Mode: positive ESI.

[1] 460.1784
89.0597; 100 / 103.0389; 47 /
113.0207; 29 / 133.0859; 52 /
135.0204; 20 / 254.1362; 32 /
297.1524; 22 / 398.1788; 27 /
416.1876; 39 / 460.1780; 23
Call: The ion is C18H31NNaO11+. This ion alone may not settle the call. Confidence 0.95. tR 134 s.
Assigned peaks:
89.0597 = C4H9O2+
103.0389 = C4H7O3+
113.0207 = C3H6NaO3+
254.1362 = C11H21NNaO4+
398.1788 = C17H29NNaO8+ loss of CH2O3
416.1876 = C17H31NNaO9+ loss of CO2
460.1780 = precursor

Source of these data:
Sample origin: Homo sapiens
Instrument: Q Exactive
Study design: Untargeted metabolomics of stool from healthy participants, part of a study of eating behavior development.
Method: C18 RP-UHPLC, Q Exactive, positive mode
Extract: ethanol-water (9:1)
Material: stool
Clinical group: healthy
Study: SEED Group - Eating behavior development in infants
Keywords: Metabolomics
